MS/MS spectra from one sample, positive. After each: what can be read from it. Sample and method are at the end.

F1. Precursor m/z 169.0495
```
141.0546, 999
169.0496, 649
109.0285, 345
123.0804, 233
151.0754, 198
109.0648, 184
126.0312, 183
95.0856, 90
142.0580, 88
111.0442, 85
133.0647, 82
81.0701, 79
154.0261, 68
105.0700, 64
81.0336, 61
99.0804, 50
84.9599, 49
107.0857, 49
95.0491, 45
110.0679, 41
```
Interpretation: C8H9O4+; most likely C8H8O4 as [M+H]+. No structure assigned. Eluted at 1.4 min.
Assigned peaks: 81.0336: C5H5O+ loss of C3H4O3 | 81.0701: C6H9+ loss of C2O4 | 95.0491: C6H7O+ loss of C2H2O3 | 109.0285: C6H5O2+ loss of C2H4O2 | 111.0442: C6H7O2+ loss of C2H2O2 | 126.0312: C6H6O3+• | 141.0546: C7H9O3+ loss of CO | 169.0496: C8H9O4+ precursor
Possible structures for C8H8O4 [M+H]+ (probability): 2,6-Dimethoxyquinone, COC1=CC(=O)C=C(OC)C1=O: 0.18 | 2,5-Dimethoxy-1,4-benzoquinone, COC1=CC(=O)C(OC)=CC1=O: 0.14 | 4,5-dimethoxycyclohexa-3,5-diene-1,2-dione, COC1=CC(=O)C(=O)C=C1OC: 0.05 | 3,5-dimethoxycyclohexa-3,5-diene-1,2-dione, COC1=CC(=O)C(=O)C(OC)=C1: 0.04 | none of these: 0.59

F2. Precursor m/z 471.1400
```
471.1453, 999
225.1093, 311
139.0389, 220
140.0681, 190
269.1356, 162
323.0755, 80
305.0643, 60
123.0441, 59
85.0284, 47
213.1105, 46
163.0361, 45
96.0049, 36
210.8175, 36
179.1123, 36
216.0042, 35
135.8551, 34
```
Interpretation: Not annotated. Eluted at 1.4 min.

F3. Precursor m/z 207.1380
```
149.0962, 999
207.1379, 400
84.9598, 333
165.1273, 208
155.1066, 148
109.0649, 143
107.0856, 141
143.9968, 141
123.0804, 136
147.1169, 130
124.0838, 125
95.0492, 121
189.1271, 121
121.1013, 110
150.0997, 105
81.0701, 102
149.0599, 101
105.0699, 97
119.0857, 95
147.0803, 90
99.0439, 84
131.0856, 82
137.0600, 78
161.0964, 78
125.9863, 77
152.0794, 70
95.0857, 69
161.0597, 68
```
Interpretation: The ion is C13H19O2+. Eluted at 1.5 min.
Assigned peaks: 81.0701: C6H9+ | 95.0492: C6H7O+ | 95.0857: C7H11+ | 99.0439: C5H7O2+ | 105.0699: C8H9+ | 107.0856: C8H11+ | 109.0649: C7H9O+ loss of C6H10O | 119.0857: C9H11+ loss of C4H8O2 | 131.0856: C10H11+ loss of C3H8O2 | 137.0600: C8H9O2+ loss of C5H10 | 147.0803: C10H11O+ loss of C3H8O | 147.1169: C11H15+ loss of C2H4O2 | 149.0599: C9H9O2+ loss of C4H10 | 149.0962: C10H13O+ loss of C3H6O | 155.1066: C9H15O2+ loss of C4H4 | 161.0964: C11H13O+ loss of C2H6O | 165.1273: C11H17O+ loss of C2H2O | 189.1271: C13H17O+ loss of H2O | 207.1379: C13H19O2+ precursor

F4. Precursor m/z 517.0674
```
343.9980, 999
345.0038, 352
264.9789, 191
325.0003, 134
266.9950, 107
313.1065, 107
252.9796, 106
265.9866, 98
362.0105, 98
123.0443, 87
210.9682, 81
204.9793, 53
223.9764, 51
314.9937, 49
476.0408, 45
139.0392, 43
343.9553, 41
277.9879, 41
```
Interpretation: No annotation. Eluted at 1.5 min.

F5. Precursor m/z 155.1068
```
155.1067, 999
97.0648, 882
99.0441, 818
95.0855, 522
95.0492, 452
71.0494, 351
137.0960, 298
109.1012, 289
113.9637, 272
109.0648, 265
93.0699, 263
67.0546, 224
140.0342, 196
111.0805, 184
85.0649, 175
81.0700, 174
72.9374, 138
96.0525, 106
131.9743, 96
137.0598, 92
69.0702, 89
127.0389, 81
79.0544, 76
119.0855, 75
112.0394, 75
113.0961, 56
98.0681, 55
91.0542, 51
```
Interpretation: The ion is C9H15O2+. Eluted at 1.5 min.
Assigned peaks: 67.0546: C5H7+ loss of C4H8O2 | 69.0702: C5H9+ loss of C4H6O2 | 71.0494: C4H7O+ loss of C5H8O | 79.0544: C6H7+ loss of C3H8O2 | 81.0700: C6H9+ loss of C3H6O2 | 85.0649: C5H9O+ loss of C4H6O | 91.0542: C7H7+ loss of C2H8O2 | 93.0699: C7H9+ loss of C2H6O2 | 95.0492: C6H7O+ loss of C3H8O | 95.0855: C7H11+ loss of C2H4O2 | 97.0648: C6H9O+ loss of C3H6O | 99.0441: C5H7O2+ loss of C4H8 | 109.0648: C7H9O+ loss of C2H6O | 109.1012: C8H13+ loss of CH2O2 | 111.0805: C7H11O+ loss of C2H4O | 113.0961: C7H13O+ loss of C2H2O | 119.0855: C9H11+ loss of 2 H2O | 137.0960: C9H13O+ loss of H2O | 155.1067: C9H15O2+ precursor

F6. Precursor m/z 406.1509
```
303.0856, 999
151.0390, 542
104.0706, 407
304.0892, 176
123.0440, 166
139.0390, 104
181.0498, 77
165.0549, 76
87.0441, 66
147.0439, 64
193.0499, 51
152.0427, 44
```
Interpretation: C20H24NO8+; most likely C20H23NO8 as [M+H]+. No structure assigned. Class: Flavonoids. Eluted at 1.5 min.
Assigned peaks: 87.0441: C4H7O2+ | 104.0706: C4H10NO2+ | 123.0440: C7H7O2+ | 139.0390: C7H7O3+ | 147.0439: C9H7O2+ | 151.0390: C8H7O3+ | 165.0549: C9H9O3+ | 181.0498: C9H9O4+ | 193.0499: C10H9O4+ | 303.0856: C16H15O6+
Possible structures for C20H23NO8 [M+H]+ (probability): O=C(O)CCCNCc1c(O)cc(O)c2c1OC(c1ccc(O)c(O)c1)C(O)C2 (in silico): 0.20 | none of these: 0.80

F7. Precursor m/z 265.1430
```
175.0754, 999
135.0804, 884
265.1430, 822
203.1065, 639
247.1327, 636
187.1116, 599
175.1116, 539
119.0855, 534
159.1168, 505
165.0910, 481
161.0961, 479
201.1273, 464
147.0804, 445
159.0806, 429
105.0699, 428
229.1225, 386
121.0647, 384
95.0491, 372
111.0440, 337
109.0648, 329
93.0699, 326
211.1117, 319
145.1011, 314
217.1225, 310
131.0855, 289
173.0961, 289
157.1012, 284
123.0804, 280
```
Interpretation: The ion is C15H21O4+. Eluted at 1.5 min.
Assigned peaks: 93.0699: C7H9+ | 95.0491: C6H7O+ | 105.0699: C8H9+ | 109.0648: C7H9O+ | 111.0440: C6H7O2+ | 119.0855: C9H11+ | 121.0647: C8H9O+ | 131.0855: C10H11+ | 135.0804: C9H11O+ | 145.1011: C11H13+ | 147.0804: C10H11O+ | 157.1012: C12H13+ | 159.0806: C11H11O+ | 159.1168: C12H15+ | 161.0961: C11H13O+ | 165.0910: C10H13O2+ | 173.0961: C12H13O+ loss of C3H8O3 | 175.0754: C11H11O2+ loss of C4H10O2 | 175.1116: C12H15O+ loss of C3H6O3 | 187.1116: C13H15O+ loss of C2H6O3 | 201.1273: C14H17O+ loss of CH2O2 + H2O | 203.1065: C13H15O2+ loss of C2H6O2 | 211.1117: C15H15O+ loss of 3 H2O | 217.1225: C14H17O2+ loss of CH4O2 | 229.1225: C15H17O2+ loss of 2 H2O | 247.1327: C15H19O3+ loss of H2O | 265.1430: C15H21O4+ precursor

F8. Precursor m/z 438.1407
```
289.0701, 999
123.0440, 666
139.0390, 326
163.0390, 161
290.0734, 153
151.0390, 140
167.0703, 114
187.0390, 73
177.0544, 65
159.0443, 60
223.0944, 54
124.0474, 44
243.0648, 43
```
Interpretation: C20H24NO10+; most likely C20H20O10 as [M+NH4]+. No structure assigned. Class: Flavonoids. Eluted at 1.5 min.
Assigned peaks: 123.0440: C7H7O2+ | 139.0390: C7H7O3+ | 151.0390: C8H7O3+ | 159.0443: C10H7O2+ | 163.0390: C9H7O3+ | 167.0703: C9H11O3+ | 177.0544: C10H9O3+ | 187.0390: C11H7O3+ | 243.0648: C14H11O4+ | 289.0701: C15H13O6+

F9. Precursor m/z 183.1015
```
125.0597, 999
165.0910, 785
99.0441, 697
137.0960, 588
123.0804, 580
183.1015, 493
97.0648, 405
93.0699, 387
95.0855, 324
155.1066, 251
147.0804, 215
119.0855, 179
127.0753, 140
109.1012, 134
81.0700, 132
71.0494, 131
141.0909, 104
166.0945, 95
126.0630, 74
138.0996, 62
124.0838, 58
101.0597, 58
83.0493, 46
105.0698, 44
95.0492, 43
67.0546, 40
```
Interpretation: The ion is C10H15O3+. Eluted at 1.5 min.
Assigned peaks: 67.0546: C5H7+ | 71.0494: C4H7O+ | 81.0700: C6H9+ | 83.0493: C5H7O+ | 93.0699: C7H9+ loss of C3H6O3 | 95.0492: C6H7O+ loss of C4H8O2 | 95.0855: C7H11+ loss of C3H4O3 | 97.0648: C6H9O+ loss of C4H6O2 | 99.0441: C5H7O2+ loss of C5H8O | 101.0597: C5H9O2+ loss of C5H6O | 105.0698: C8H9+ loss of C2H6O3 | 109.1012: C8H13+ loss of C2H2O3 | 119.0855: C9H11+ loss of CH2O2 + H2O | 125.0597: C7H9O2+ loss of C3H6O | 127.0753: C7H11O2+ loss of C3H4O | 137.0960: C9H13O+ loss of CH2O2 | 141.0909: C8H13O2+ loss of C2H2O | 147.0804: C10H11O+ loss of 2 H2O | 155.1066: C9H15O2+ loss of CO | 165.0910: C10H13O2+ loss of H2O | 183.1015: C10H15O3+ precursor

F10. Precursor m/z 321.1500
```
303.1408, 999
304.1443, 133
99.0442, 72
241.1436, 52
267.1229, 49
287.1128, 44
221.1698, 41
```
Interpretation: No confident match or formula. Eluted at 1.5 min.

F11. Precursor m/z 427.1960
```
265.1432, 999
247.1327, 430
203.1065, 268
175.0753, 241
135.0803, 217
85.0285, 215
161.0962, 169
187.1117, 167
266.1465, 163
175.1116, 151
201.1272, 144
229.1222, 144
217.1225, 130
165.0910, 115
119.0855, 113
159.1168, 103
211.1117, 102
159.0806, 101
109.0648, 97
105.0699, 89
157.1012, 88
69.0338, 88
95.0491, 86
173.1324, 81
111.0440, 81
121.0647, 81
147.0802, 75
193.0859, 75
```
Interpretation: C21H31O9+; most likely C21H30O9 as [M+H]+. No structure assigned. Eluted at 1.5 min.
Assigned peaks: 69.0338: C4H5O+ | 85.0285: C4H5O2+ | 95.0491: C6H7O+ | 105.0699: C8H9+ | 109.0648: C7H9O+ | 111.0440: C6H7O2+ | 119.0855: C9H11+ | 121.0647: C8H9O+ | 135.0803: C9H11O+ | 147.0802: C10H11O+ | 157.1012: C12H13+ | 159.0806: C11H11O+ | 159.1168: C12H15+ | 161.0962: C11H13O+ | 165.0910: C10H13O2+ | 173.1324: C13H17+ | 175.0753: C11H11O2+ | 175.1116: C12H15O+ | 187.1117: C13H15O+ | 193.0859: C11H13O3+ | 201.1272: C14H17O+ | 203.1065: C13H15O2+ | 211.1117: C15H15O+ | 217.1225: C14H17O2+ | 229.1222: C15H17O2+ | 247.1327: C15H19O3+ | 265.1432: C15H21O4+

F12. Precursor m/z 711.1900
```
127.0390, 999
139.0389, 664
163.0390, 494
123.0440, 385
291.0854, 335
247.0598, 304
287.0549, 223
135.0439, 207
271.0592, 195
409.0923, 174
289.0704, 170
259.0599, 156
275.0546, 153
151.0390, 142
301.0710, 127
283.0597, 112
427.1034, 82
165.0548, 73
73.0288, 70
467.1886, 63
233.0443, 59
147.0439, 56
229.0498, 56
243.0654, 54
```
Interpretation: C35H35O16+; most likely C35H34O16 as [M+H]+. No structure assigned. Class: Flavonoids. Eluted at 1.6 min.
Assigned peaks: 73.0288: C3H5O2+ | 123.0440: C7H7O2+ | 127.0390: C6H7O3+ | 135.0439: C8H7O2+ | 139.0389: C7H7O3+ | 147.0439: C9H7O2+ | 151.0390: C8H7O3+ | 163.0390: C9H7O3+ | 165.0548: C9H9O3+ | 229.0498: C13H9O4+ | 233.0443: C12H9O5+ | 243.0654: C14H11O4+ | 247.0598: C13H11O5+ | 259.0599: C14H11O5+ | 271.0592: C15H11O5+ | 275.0546: C14H11O6+ | 283.0597: C16H11O5+ | 287.0549: C15H11O6+ | 289.0704: C15H13O6+ | 291.0854: C15H15O6+ | 301.0710: C16H13O6+ | 409.0923: C22H17O8+ | 427.1034: C22H19O9+
Possible structures for C35H34O16 [M+H]+ (probability): Oc1cc(O)c2c(c1)OC(c1ccc(O)c(O)c1)C(OC1OCC(O)C(O)C1O)C2c1c(O)cc(O)c2c1OC(c1ccc(O)c(O)c1)C(O)C2 (in silico): 0.16 | Oc1cc(O)c2c(c1)OC(c1ccc(O)c(O)c1)C(O)C2c1c(OC2OCC(O)C(O)C2O)cc(O)c2c1OC(c1ccc(O)c(O)c1)C(O)C2: 0.06 | none of these: 0.78

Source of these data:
Organism or sample type: Homo sapiens
Acquired on: Q Exactive
Study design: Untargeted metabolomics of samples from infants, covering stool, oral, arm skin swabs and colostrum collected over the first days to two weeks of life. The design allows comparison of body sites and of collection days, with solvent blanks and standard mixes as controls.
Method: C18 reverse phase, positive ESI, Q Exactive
Time: day 5
Extract: ethanol-water (9:1)
Material: arm skin swab
